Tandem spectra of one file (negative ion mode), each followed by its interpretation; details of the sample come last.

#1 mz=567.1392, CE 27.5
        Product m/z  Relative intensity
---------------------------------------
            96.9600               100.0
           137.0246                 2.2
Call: Unassigned.

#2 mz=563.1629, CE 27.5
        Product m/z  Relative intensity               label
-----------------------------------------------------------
            59.0138                12.4           C2H3O2-
            71.0138                 7.7           C3H3O2-
            75.0087                29.3           C2H3O3-
            87.0087                17.4           C3H3O3-
            89.0244                11.0           C3H5O3-
           101.0245                 8.1           C4H5O3-
           164.0479                 9.7          C9H8O3-•
           165.0555                 5.5           C9H9O3-
           205.0509                25.0          C11H9O4-
           221.0832                10.7
           223.0616                23.9         C11H11O5-
           265.0721                15.9         C13H13O6-
           357.1044                14.7        C12H21O12-
           563.1624               100.0 C23H31O16- (precursor)
Call: Ion C23H31O16-, likely [M-H]- of C23H32O16; structure open.
Structure candidates for C23H32O16 [M-H]-, most likely first: 16% COc1cc(C=CC(=O)OCC2OC(OCC(O)C(O)C(O)C(O)C(=O)O)C(O)C(O)C2O)cc(OC)c1O (in silico); 84% not listed

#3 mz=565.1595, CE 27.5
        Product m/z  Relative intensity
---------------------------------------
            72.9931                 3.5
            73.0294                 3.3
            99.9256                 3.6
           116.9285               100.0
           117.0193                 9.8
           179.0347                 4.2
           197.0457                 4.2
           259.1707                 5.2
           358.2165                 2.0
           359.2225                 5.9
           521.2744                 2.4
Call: No annotation.

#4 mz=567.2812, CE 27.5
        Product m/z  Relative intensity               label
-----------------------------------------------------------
            59.0138               100.0           C2H3O2-
            71.0138                 3.9
            85.0296                 2.1
           101.0245                 6.2           C4H5O3-
           113.0243                 2.6
           161.0458                 3.0
           292.1681                 8.1
           523.2922                69.5 C28H43O9- (loss of CO2)
Call: Ion C29H43O11-, likely [M-H]- of C29H44O11; structure open.

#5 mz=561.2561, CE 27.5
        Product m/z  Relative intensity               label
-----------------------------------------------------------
            59.0138                61.2           C2H3O2-
            71.0138                39.3           C3H3O2-
            73.0294                10.3           C3H5O2-
            85.0296                 5.8           C4H5O2-
            89.0244               100.0           C3H5O3-
           101.0243                35.8           C4H5O3-
           113.0245                 9.2           C5H5O3-
           131.0349                24.2           C5H7O4-
           149.0455                57.8           C5H9O5-
           161.0453                 2.1
           191.0561                16.4          C7H11O6-
           293.0875                 2.6
           311.0990                15.8        C11H19O10-
           501.3045                 6.2
Call: The ion is C26H41O13-.

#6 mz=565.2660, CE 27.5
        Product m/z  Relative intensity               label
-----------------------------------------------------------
            59.0138                44.8           C2H3O2-
            71.0138                19.6           C3H3O2-
            89.0244                31.2           C3H5O3-
           101.0245                17.5           C4H5O3-
           113.0242                10.1           C5H5O3-
           119.0350                 7.1           C4H7O4-
           268.1472                 6.0        C18H20O2-•
           271.1708                13.9         C18H23O2-
           281.1544                11.8         C19H21O2-
           283.1708                14.4         C19H23O2-
           341.2125                 9.5         C22H29O3-
           359.2233                 6.3         C22H31O4-
           521.2761                33.1 C28H41O9- (loss of CO2)
           565.2665               100.0 C29H41O11- (precursor)
Call: Ion C29H41O11-, likely [M-H]- of C29H42O11; structure open.

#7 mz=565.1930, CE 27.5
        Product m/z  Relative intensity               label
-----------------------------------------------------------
            59.0139                 6.7           C2H3O2-
            89.0242                 2.1
           149.0247                 7.9           C8H5O3-
           160.0168                 6.9
           164.0479                19.9          C9H8O3-•
           175.0034                 4.5
           175.0403                10.6          C10H7O3-
           179.0713                 4.3         C10H11O3-
           190.0272                55.6         C10H6O4-•
           191.0349                 4.6          C10H7O4-
           197.0814                 4.4         C10H13O4-
           205.0507                65.4          C11H9O4-
           223.0608                14.0         C11H11O5-
           565.1931               100.0 C27H33O13- (precursor)
Call: The ion is C27H33O13-.

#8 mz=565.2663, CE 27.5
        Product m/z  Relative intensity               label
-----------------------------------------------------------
            59.0138                36.8           C2H3O2-
            71.0139                16.4           C3H3O2-
            85.0294                 2.8           C4H5O2-
            89.0246                18.5           C3H5O3-
           101.0245                19.5           C4H5O3-
           113.0241                 9.2           C5H5O3-
           119.0350                 4.8           C4H7O4-
           271.1708                 8.9         C18H23O2-
           281.1546                 3.6         C19H21O2-
           283.1712                 8.3         C19H23O2-
           341.2131                12.1         C22H29O3-
           359.2231                18.0         C22H31O4-
           521.2762                21.6 C28H41O9- (loss of CO2)
           565.2655               100.0 C29H41O11- (precursor)
Call: Ion C29H41O11-, likely [M-H]- of C29H42O11; structure open.

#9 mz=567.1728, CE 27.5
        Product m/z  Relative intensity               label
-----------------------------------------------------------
            59.0139                14.7           C2H3O2-
            89.0245                11.9           C3H5O3-
           133.0297                14.1           C8H5O2-
           135.0454                13.6           C8H7O2-
           161.0244               100.0           C9H5O3-
           177.0193                12.7           C9H5O4-
           179.0350                23.4           C9H7O4-
           192.0426                 8.7
           221.0455                12.8          C11H9O5-
           225.1137                15.6         C12H17O4-
           405.1771                21.7
           447.1859                 8.0
           549.1615                34.8 C26H29O13- (loss of H2O)
           567.1654                48.0
Call: Ion C26H31O14-, likely [M-H]- of C26H32O14; structure open.

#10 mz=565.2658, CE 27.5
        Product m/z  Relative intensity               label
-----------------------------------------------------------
            59.0138                33.4           C2H3O2-
            71.0138                17.9           C3H3O2-
            85.0296                 2.3           C4H5O2-
            89.0243                24.8           C3H5O3-
           101.0244                19.0           C4H5O3-
           113.0242                10.1           C5H5O3-
           119.0348                 9.2           C4H7O4-
           188.0843                 2.0
           271.1708                 9.4         C18H23O2-
           283.1712                 5.6         C19H23O2-
           341.2137                 9.7         C22H29O3-
           359.2234                20.4         C22H31O4-
           521.2767                23.5 C28H41O9- (loss of CO2)
           565.2668               100.0 C29H41O11- (precursor)
Call: Ion C29H41O11-, likely [M-H]- of C29H42O11; structure open.

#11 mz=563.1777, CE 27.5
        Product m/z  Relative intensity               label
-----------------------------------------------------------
            59.0138                 2.9
            71.0138                 5.7           C3H3O2-
            73.0295                 2.2
           101.0244                 4.5           C4H5O3-
           113.0244                 3.6           C5H5O3-
           133.0294                 6.0           C8H5O2-
           135.0452                81.9           C8H7O2-
           161.0244                50.4           C9H5O3-
           161.0459                 3.1
           179.0350                62.4           C9H7O4-
           563.1777               100.0 C27H31O13- (precursor)
Call: Ion C27H31O13-, likely [M-H]- of C27H32O13; structure open. Class: Cinnamic acids and derivatives.

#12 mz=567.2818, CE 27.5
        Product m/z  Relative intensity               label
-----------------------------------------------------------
            59.0138               100.0           C2H3O2-
            71.0136                12.2           C3H3O2-
            73.0294                13.0           C3H5O2-
            89.0244                 7.9           C3H5O3-
           101.0244                12.1           C4H5O3-
           113.0245                 9.9           C5H5O3-
           119.0349                 3.1           C4H7O4-
           161.0453                 2.4           C6H9O5-
           179.0564                 2.0          C6H11O6-
           463.2722                 7.0         C26H39O7-
           481.2783                 2.3
           523.2919                67.9 C28H43O9- (loss of CO2)
Call: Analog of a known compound (C=C1C(OC2OC(CO)C(O)C(O)C2O)CC2C(C)(C)C(O)CCC2(C)C1CCC(C)=CCOC(=O)CC(=O)O); mass difference -2.0157, -H2. Ion C29H43O11-, neutral C29H44O11. The link is tentative. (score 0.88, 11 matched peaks).

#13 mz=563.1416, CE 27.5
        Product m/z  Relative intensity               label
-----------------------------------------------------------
            72.9930                40.5            C2HO3-
           146.0380                 7.5
           147.0452                23.2           C9H7O2-
           190.0273                12.7         C10H6O4-•
           191.0356                14.8          C10H7O4-
           191.0561                81.5          C7H11O6-
           207.0665                 6.5         C11H11O4-
           256.0746                 9.7        C15H12O4-•
           268.0750                14.3        C16H12O4-•
           271.0986                23.2         C16H15O4-
           283.0979                12.4         C17H15O4-
           327.0880                21.1         C18H15O6-
           371.0776                 7.4         C19H15O8-
           563.1422               100.0 C26H27O14- (precursor)
Call: Ion C26H27O14-, likely [M-H]- of C26H28O14; structure open.

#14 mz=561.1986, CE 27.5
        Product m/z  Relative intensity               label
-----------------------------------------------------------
            59.0138                 8.0           C2H3O2-
            71.0138                 3.7
            88.9881                 3.9
            89.0243                 7.8           C3H5O3-
           101.0244                 3.7
           113.0245                 6.1           C5H5O3-
           147.0452               100.0           C9H7O2-
           413.1457                33.7        C19H25O10-
           501.2375                 5.1
           561.1980                 3.0 C28H33O12- (precursor)
Call: The ion is C28H33O12-.

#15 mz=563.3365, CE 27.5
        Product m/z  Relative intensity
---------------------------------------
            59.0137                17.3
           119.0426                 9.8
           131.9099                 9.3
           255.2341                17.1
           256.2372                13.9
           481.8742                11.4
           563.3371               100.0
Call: Unassigned.

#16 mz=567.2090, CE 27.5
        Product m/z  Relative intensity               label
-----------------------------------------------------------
            59.0138                 6.4           C2H3O2-
            71.0138                 6.2           C3H3O2-
            89.0243                 8.1           C3H5O3-
           101.0244                 5.2           C4H5O3-
           164.0483                13.1          C9H8O3-•
           190.0273                36.7         C10H6O4-•
           205.0506               100.0          C11H9O4-
           223.0611                14.6         C11H11O5-
           234.0532                 5.0
           326.1161                 6.7
           341.1396                 5.5         C20H21O5-
           405.1554                 6.7         C21H25O8-
           469.1717                99.7 C22H29O11- (loss of C5H6O2)
           567.2115                 9.3 C27H35O13- (precursor)
Call: The ion is C27H35O13-.

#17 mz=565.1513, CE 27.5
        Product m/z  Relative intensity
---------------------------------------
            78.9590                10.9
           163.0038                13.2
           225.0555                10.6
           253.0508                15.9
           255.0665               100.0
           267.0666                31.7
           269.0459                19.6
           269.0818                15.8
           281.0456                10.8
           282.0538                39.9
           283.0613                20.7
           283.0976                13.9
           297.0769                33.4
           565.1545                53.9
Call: No confident match or formula.

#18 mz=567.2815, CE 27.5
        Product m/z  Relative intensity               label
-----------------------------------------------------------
            59.0138               100.0           C2H3O2-
            71.0138                11.0           C3H3O2-
            73.0294                 3.0           C3H5O2-
            85.0294                 3.3           C4H5O2-
            89.0244                 2.3           C3H5O3-
            96.9601                 2.0
           101.0244                10.2           C4H5O3-
           113.0245                 9.9           C5H5O3-
           161.0458                 2.2           C6H9O5-
           463.2728                 5.9
           481.2810                 2.6 C26H41O8- (loss of C3H2O3)
           523.2913                39.6 C28H43O9- (loss of CO2)
Call: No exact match. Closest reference: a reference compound, C=C1C(OC2OC(CO)C(O)C(O)C2O)CC2C(C)(C)C(O)CCC2(C)C1CCC(C)=CCOC(=O)CC(=O)O ([M-H]- 569.2967), shifted by -2.0157 (-H2). Ion C29H43O11-, neutral C29H44O11. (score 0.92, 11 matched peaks).

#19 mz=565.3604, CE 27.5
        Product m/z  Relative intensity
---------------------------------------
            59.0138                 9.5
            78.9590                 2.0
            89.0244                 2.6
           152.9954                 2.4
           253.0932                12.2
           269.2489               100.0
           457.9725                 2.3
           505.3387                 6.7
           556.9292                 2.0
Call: Unassigned.

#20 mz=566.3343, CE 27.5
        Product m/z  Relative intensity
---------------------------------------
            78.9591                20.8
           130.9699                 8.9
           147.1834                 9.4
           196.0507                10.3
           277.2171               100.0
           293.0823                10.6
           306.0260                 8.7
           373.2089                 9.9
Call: Unassigned.

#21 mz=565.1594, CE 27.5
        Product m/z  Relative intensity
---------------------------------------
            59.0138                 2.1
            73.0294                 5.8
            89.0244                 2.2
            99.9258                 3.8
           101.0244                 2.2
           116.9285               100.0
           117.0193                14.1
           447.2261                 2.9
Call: No confident match or formula.

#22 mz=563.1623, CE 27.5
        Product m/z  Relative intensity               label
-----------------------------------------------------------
            59.0139                 7.1           C2H3O2-
            71.0139                 8.5           C3H3O2-
            75.0087                42.5           C2H3O3-
            87.0086                 4.9           C3H3O3-
            89.0244                 7.5           C3H5O3-
           164.0479                12.5          C9H8O3-•
           177.0404                 5.7           C6H9O6-
           190.0274                 6.6         C10H6O4-•
           191.0349                 5.6          C10H7O4-
           205.0508                33.6          C11H9O4-
           223.0613                23.0         C11H11O5-
           265.0728                 9.3         C13H13O6-
           357.1049                19.7        C12H21O12-
           563.1617               100.0 C23H31O16- (precursor)
Call: The ion is C23H31O16-.

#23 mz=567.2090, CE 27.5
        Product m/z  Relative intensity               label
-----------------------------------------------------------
            59.0139                18.0           C2H3O2-
            71.0138                 7.3           C3H3O2-
            89.0244                 7.2           C3H5O3-
           101.0245                 9.6           C4H5O3-
           115.0399                 6.4           C5H7O3-
           163.0402                 6.4           C9H7O3-
           164.0479                10.5          C9H8O3-•
           190.0272                59.9         C10H6O4-•
           205.0507                67.2          C11H9O4-
           223.0614                 5.6         C11H11O5-
           273.1869                11.1         C18H25O2-
           360.2308                 8.1
           361.2389                12.5
           469.1718               100.0 C22H29O11- (loss of C5H6O2)
Call: The ion is C27H35O13-.

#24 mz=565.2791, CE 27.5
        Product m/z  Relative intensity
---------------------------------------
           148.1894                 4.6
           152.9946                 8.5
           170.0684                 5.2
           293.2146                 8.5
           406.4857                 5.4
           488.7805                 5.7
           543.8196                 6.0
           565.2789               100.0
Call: Unassigned.

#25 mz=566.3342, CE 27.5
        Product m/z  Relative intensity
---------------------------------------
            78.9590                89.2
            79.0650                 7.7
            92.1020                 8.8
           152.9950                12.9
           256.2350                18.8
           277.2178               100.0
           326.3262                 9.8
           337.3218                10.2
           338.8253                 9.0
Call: No annotation.

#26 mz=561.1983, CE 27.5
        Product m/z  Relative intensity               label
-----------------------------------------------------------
           149.0243                21.7           C8H5O3-
           164.0479               100.0          C9H8O3-•
           166.0269                 4.3
           177.0557                 2.1
           179.0715                41.9         C10H11O3-
           180.0428                 2.0
           183.0661                 2.5
           208.0373                 2.8
           222.0534                 5.9
           237.0770                 6.3         C12H13O5-
           292.0955                 2.5
           307.1179                 2.3
           463.1618                85.1 C23H27O10- (loss of C5H6O2)
Call: Ion C28H33O12-, likely [M-H]- of C28H34O12; structure open.
Structure candidates for C28H34O12 [M-H]-, most likely first: 36% COc1cc(C=CC(=O)O)cc(OC)c1OCCOCCOCCOc1c(OC)cc(C=CC(=O)O)cc1OC; 3% COc1cc(C=CC(=O)O)cc(CO)c1OCCOCCOCCOc1c(OC)cc(C=CC(=O)O)cc1OC; 61% not listed

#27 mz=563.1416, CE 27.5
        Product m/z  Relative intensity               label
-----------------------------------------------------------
            59.0138                 9.4           C2H3O2-
            72.9931                43.3            C2HO3-
            85.0294                23.4           C4H5O2-
           131.0351                15.1           C5H7O4-
           147.0453                25.8           C9H7O2-
           190.0272                11.9         C10H6O4-•
           191.0356                13.4          C10H7O4-
           191.0563                75.0          C7H11O6-
           256.0745                11.5        C15H12O4-•
           268.0740                13.9        C16H12O4-•
           271.0979                22.8         C16H15O4-
           283.0975                11.8         C17H15O4-
           327.0875                21.9         C18H15O6-
           563.1423               100.0 C26H27O14- (precursor)
Call: Ion C26H27O14-, likely [M-H]- of C26H28O14; structure open.

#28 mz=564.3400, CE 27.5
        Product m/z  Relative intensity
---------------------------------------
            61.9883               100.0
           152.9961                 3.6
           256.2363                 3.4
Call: Unknown.

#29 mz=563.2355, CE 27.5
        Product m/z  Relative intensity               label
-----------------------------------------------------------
            59.0138                15.2           C2H3O2-
            71.0137                 9.1           C3H3O2-
            89.0244                22.2           C3H5O3-
           101.0243                14.0           C4H5O3-
           107.0503                 3.6            C7H7O-
           113.0242                 7.2           C5H5O3-
           119.0350                 9.9           C4H7O4-
           151.0611                12.6          C5H11O5-
           161.0971                11.3          C11H13O-
           163.1128                 3.8          C11H15O-
           187.1128                12.0          C13H15O-
           189.0919                 6.8         C12H13O2-
           313.1142                 3.6        C11H21O10-
           563.2351               100.0 C25H39O14- (precursor)
Call: Ion C25H39O14-, likely [M-H]- of C25H40O14; structure open.

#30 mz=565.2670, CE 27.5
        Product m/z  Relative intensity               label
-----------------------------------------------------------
            59.0137                 3.8
            71.0138                 2.5
           132.0213                 2.5
           134.0374                 9.4
           160.0166                28.2
           169.1233                11.3         C10H17O2-
           175.0401               100.0          C10H7O3-
           193.0509                13.5          C10H9O4-
           213.1130                 2.6
           311.0923                13.4
           326.1168                17.7        C19H18O5-•
           341.1399                25.1         C20H21O5-
           449.2057                 5.8
           565.2657                82.5 C29H41O11- (precursor)
Call: Ion C29H41O11-, likely [M-H]- of C29H42O11; structure open.

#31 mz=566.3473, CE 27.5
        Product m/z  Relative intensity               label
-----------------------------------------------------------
            59.0138                10.6           C2H3O2-
            78.9590                10.5              O3P-
           152.9959                 7.2          C3H6O5P-
           168.0429                 2.6
           224.0690                 7.6        C7H15NO5P-
           255.2342                 2.0
           267.2332               100.0         C17H31O2-
           492.3101                67.1 C24H47NO7P- (loss of C3H6O2)
Call: The ion is C27H53NO9P-.

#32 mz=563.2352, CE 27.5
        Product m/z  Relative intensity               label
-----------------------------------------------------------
            59.0138                61.7           C2H3O2-
            71.0138                52.8           C3H3O2-
            73.0294                 7.8           C3H5O2-
            85.0293                 6.4           C4H5O2-
            89.0244               100.0           C3H5O3-
           101.0244                57.4           C4H5O3-
           113.0245                32.6           C5H5O3-
           119.0349                36.4           C4H7O4-
           131.0348                 7.1           C5H7O4-
           161.0458                21.6           C6H9O5-
           179.0561                63.1          C6H11O6-
           221.0668                16.7          C8H13O7-
           341.1077                 6.9
           563.2340                81.7 C25H39O14- (precursor)
Call: Ion C25H39O14-, likely [M+HCOO]- of C24H38O12; structure open.
Structure candidates for C24H38O12 [M+HCOO]-, most likely first: 19% CC(=O)C=CC12OC1(C)CC(OC1OC(COC3OCC(O)(CO)C3O)C(O)C(O)C1O)CC2(C)C; 81% not listed

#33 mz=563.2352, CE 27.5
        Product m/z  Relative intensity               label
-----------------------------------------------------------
            59.0138                61.7           C2H3O2-
            71.0138                52.8           C3H3O2-
            73.0294                 7.8           C3H5O2-
            85.0293                 6.4           C4H5O2-
            89.0244               100.0           C3H5O3-
           101.0244                57.4           C4H5O3-
           113.0245                32.6           C5H5O3-
           119.0349                36.4           C4H7O4-
           131.0348                 7.1           C5H7O4-
           161.0458                21.6           C6H9O5-
           179.0561                63.1          C6H11O6-
           221.0668                16.7          C8H13O7-
           341.1077                 6.9
           563.2340                81.7 C25H39O14- (precursor)
Call: Ion C25H39O14-, likely [M+HCOO]- of C24H38O12; structure open.
Structure candidates for C24H38O12 [M+HCOO]-, most likely first: 19% CC(=O)C=CC12OC1(C)CC(OC1OC(COC3OCC(O)(CO)C3O)C(O)C(O)C1O)CC2(C)C; 81% not listed

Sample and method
Species named by the depositors: Coptis chinensis
MS platform: Q Exactive
Title: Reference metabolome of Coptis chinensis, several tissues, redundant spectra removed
